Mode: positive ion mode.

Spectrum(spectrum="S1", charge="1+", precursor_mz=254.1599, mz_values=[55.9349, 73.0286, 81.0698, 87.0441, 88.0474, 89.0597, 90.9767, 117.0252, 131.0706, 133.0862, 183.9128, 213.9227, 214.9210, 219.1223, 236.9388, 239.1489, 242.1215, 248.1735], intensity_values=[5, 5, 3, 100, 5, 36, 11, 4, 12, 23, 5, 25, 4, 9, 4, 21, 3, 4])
Assigned ions: 133.0862 C6H13O3+, 131.0706 C6H11O3+, 89.0597 C4H9O2+, 87.0441 C4H7O2+. Likely formula C10H20O6 ([M+NH4]+, ion C10H24NO6+). (p = 0.96). Retention 8 s.
Possible structures for C10H20O6 [M+NH4]+ (probability): O=CCOCCOCCOCCOCCO, p=0.30; 1,4,7,10,13-pentaoxacyclopentadecan-2-ol, OC1COCCOCCOCCOCCO1, p=0.07; methyl 3-[2-[2-(2-hydroxyethoxy)ethoxy]ethoxy]propanoate, COC(=O)CCOCCOCCOCCO, p=0.03; not listed, p=0.60

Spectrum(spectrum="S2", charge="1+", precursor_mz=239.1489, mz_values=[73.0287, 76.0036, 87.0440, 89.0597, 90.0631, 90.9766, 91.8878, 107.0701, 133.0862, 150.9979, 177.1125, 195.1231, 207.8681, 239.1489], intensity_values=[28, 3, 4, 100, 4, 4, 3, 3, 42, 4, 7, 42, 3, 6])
Assigned ions: 195.1231 C8H19O5+, 89.0597 C4H9O2+. Ion formula C10H23O6+; adduct and structure open. Class: Organooxygen compounds. Possibly formed in the source. (p = 1.00). Retention 3 s.

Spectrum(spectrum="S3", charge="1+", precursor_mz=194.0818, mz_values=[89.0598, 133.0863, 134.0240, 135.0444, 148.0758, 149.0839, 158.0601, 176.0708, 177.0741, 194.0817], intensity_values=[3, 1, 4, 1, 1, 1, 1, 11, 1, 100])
Likely formula C10H11NO3 ([M+H]+, ion C10H12NO3+). (p = 0.73). Retention 41 s.

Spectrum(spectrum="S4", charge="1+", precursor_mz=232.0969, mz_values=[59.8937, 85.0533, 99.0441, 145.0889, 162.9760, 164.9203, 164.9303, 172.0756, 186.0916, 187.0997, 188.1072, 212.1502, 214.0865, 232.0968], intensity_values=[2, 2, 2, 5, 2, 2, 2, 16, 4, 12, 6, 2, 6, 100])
Fragments: 214.0865 C13H12NO2+, 188.1072 C12H14NO+, 186.0916 C12H12NO+, 172.0756 C11H10NO+, 99.0441 C5H7O2+. Likely formula C13H13NO3 ([M+H]+, ion C13H14NO3+). (p = 0.97). Retention 51 s.
Possible structures for C13H13NO3 [M+H]+ (probability): 5-(2,5-dimethylpyrrol-1-yl)-2-hydroxybenzoic acid, Cc1ccc(C)n1-c1ccc(O)c(C(=O)O)c1, p=0.26; 3-(2,5-dimethylpyrrol-1-yl)-4-hydroxybenzoic acid, Cc1ccc(C)n1-c1cc(C(=O)O)ccc1O, p=0.06; not listed, p=0.68

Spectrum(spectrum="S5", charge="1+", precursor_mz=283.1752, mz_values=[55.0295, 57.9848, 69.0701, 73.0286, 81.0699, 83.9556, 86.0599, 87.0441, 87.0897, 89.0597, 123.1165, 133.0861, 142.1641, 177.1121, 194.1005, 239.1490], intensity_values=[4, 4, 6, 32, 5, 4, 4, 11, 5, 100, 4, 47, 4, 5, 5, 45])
Peaks explained: 239.1490 C10H23O6+, 133.0861 C6H13O3+, 89.0597 C4H9O2+, 73.0286 C3H5O2+. Ion formula C12H27O7+; adduct and structure open. Class: Organooxygen compounds. (p = 1.00). Retention 6 s.

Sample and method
Acquired on: Q Exactive
Study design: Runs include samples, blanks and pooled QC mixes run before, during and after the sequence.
Method: start of sequence
Run type: pooled QC
Title: Laboratory UC Berkeley Metabolomics
